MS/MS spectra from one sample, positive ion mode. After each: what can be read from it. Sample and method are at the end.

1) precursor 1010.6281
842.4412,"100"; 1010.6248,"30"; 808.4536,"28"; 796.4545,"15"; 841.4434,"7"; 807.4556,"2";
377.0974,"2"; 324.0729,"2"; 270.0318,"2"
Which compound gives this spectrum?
No annotation. RT 695 s.

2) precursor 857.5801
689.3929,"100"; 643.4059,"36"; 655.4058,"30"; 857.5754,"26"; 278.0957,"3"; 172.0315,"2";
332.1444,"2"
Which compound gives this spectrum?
No annotation. RT 686 s.

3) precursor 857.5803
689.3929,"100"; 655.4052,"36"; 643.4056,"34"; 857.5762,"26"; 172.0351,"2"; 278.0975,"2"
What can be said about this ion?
No confident match or formula. RT 724 s.

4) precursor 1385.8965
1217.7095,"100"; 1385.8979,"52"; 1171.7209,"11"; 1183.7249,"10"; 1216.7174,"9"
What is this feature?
No confident match or formula. RT 682 s.

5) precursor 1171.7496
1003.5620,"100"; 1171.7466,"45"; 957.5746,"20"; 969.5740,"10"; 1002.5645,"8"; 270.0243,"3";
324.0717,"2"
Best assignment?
Unknown. RT 690 s.

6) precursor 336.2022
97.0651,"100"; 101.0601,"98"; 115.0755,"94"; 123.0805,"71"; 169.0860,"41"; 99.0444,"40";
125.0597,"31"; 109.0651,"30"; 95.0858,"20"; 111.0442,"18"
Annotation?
Likely formula C15H26O7 ([M+NH4]+, ion C15H30NO7+). Confidence 0.89. RT 720 s.
Fragment ions: m/z 169.0860 C9H13O3+; m/z 125.0597 C7H9O2+; m/z 115.0755 C6H11O2+; m/z 111.0442 C6H7O2+; m/z 109.0651 C7H9O+; m/z 101.0601 C5H9O2+; m/z 99.0444 C5H7O2+; m/z 97.0651 C6H9O+; m/z 95.0858 C7H11+

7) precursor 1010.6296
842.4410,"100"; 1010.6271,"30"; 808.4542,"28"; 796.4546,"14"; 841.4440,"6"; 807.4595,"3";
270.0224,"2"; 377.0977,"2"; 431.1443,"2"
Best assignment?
Not annotated. RT 686 s.

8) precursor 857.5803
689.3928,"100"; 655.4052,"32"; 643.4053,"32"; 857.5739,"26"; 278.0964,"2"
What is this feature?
Not annotated. RT 718 s.

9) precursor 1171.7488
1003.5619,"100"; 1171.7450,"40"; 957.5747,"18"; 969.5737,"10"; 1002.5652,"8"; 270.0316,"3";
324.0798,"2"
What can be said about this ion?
Unknown. RT 696 s.

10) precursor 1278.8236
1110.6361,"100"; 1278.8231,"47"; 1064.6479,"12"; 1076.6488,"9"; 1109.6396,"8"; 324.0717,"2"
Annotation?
Unknown. RT 686 s.

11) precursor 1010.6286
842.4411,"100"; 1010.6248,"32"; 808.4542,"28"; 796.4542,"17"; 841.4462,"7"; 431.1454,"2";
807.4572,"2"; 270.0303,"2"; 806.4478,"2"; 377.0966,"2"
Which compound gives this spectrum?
Unassigned. RT 701 s.

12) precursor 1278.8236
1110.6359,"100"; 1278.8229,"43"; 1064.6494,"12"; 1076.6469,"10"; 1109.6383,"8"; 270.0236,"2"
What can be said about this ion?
Unknown. RT 705 s.

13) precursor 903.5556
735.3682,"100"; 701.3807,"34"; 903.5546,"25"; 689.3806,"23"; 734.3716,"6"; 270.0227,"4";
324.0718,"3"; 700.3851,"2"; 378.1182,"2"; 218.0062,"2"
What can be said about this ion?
Unassigned. RT 710 s.

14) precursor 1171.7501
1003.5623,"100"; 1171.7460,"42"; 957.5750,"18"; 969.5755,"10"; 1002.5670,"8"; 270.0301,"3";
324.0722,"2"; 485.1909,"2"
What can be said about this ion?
No confident match or formula. RT 716 s.

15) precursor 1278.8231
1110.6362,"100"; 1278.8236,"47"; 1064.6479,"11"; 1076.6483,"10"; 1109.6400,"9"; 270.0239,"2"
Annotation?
Unassigned. RT 692 s.

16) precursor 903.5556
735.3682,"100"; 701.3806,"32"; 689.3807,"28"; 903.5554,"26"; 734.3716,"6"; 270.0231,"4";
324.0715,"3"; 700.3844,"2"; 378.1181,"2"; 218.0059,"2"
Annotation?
Unassigned. RT 682 s.

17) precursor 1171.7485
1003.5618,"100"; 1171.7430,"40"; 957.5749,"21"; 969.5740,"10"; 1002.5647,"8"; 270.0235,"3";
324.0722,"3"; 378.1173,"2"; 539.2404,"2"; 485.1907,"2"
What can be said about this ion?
Unassigned. RT 703 s.

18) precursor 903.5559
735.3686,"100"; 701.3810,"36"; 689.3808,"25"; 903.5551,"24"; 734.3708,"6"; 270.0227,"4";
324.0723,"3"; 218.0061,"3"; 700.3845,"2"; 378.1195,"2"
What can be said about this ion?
Unknown. RT 723 s.

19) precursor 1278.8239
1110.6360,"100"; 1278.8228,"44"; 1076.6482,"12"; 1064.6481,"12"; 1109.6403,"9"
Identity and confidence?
No annotation. RT 719 s.

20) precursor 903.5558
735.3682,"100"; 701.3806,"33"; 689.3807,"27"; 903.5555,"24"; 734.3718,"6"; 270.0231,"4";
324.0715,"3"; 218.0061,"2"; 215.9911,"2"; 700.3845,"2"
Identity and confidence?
No annotation. RT 690 s.

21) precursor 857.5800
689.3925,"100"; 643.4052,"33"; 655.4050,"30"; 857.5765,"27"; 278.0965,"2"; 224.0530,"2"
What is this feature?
Unassigned. RT 692 s.

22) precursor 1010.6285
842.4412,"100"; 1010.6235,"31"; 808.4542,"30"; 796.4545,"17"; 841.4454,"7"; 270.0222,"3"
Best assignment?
No annotation. RT 711 s.

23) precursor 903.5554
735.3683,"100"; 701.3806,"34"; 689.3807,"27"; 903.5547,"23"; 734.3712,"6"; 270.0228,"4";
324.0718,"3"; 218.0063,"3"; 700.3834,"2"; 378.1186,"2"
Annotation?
No annotation. RT 704 s.

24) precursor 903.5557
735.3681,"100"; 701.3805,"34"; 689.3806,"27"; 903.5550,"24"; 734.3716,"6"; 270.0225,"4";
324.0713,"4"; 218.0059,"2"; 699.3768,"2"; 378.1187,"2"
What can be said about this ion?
Not annotated. RT 697 s.

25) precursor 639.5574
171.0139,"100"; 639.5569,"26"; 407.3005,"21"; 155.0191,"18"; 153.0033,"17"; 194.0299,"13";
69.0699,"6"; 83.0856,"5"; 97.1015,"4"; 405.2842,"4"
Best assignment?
No confident match or formula. RT 712 s.

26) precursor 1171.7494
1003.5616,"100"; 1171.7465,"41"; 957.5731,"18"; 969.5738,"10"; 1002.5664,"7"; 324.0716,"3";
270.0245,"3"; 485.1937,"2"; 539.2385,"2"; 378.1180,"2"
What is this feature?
No confident match or formula. RT 709 s.

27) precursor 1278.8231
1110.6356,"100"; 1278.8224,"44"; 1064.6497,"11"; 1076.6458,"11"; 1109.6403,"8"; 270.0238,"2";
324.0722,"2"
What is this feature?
Unknown. RT 699 s.

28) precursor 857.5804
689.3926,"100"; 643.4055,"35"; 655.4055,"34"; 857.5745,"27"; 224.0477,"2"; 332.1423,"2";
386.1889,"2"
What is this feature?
No confident match or formula. RT 699 s.

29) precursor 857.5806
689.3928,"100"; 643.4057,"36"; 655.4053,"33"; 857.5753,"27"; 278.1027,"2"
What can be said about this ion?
Unknown. RT 712 s.

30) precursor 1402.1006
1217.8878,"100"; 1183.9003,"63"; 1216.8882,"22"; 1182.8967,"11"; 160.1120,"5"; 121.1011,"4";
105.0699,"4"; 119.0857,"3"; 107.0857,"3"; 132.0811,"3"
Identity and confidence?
Unassigned. RT 722 s.

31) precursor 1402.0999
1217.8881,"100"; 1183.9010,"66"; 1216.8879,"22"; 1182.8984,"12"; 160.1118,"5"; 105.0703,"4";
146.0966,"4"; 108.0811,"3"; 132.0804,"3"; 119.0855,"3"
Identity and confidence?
No annotation. RT 687 s.

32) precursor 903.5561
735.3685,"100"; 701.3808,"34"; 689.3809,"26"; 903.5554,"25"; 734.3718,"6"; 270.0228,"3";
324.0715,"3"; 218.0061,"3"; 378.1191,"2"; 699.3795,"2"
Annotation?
Not annotated. RT 716 s.

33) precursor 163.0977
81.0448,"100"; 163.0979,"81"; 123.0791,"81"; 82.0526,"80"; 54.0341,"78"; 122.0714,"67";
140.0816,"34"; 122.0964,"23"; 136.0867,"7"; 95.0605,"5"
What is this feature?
Ion formula C8H11N4+; adduct and structure open. Confidence 1.00. RT 693 s.
Fragment ions: m/z 163.0979 C8H11N4+ (precursor); m/z 136.0867 C7H10N3+ (HCN lost); m/z 122.0714 C6H8N3+ (C2H3N lost); m/z 95.0605 C5H7N2+ (C3H4N2 lost); m/z 81.0448 C4H5N2+ (C4H6N2 lost); m/z 54.0341 C3H4N+

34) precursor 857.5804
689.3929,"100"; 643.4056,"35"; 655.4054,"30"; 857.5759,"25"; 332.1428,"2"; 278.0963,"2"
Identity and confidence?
Unknown. RT 705 s.

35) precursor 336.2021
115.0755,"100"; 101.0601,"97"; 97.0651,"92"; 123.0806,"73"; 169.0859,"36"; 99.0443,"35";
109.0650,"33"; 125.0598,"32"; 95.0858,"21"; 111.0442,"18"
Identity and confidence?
Likely formula C15H26O7 ([M+NH4]+, ion C15H30NO7+). Confidence 0.89. RT 688 s.
Fragment ions: m/z 169.0859 C9H13O3+; m/z 125.0598 C7H9O2+; m/z 115.0755 C6H11O2+; m/z 111.0442 C6H7O2+; m/z 109.0650 C7H9O+; m/z 101.0601 C5H9O2+; m/z 99.0443 C5H7O2+; m/z 97.0651 C6H9O+; m/z 95.0858 C7H11+

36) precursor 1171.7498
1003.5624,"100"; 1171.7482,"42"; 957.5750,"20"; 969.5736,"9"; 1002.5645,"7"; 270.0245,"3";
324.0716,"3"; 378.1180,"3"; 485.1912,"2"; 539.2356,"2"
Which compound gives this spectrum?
Not annotated. RT 681 s.

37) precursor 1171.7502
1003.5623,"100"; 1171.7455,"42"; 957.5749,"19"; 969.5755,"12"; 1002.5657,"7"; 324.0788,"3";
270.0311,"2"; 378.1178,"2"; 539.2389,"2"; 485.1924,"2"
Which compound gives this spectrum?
No annotation. RT 723 s.

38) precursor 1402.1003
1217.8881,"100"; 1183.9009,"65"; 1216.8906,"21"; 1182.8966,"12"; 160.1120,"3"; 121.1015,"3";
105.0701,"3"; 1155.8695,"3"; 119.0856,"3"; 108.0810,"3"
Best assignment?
No annotation. RT 714 s.

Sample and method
Source given for the study: environmental samples
MS platform: Q Exactive
Method: positive mode, MS2 DDA, Q Exactive
Setting: pier surface seawater
Extract: solid phase extraction (PPL)
Material: surface seawater dissolved organic matter
Project: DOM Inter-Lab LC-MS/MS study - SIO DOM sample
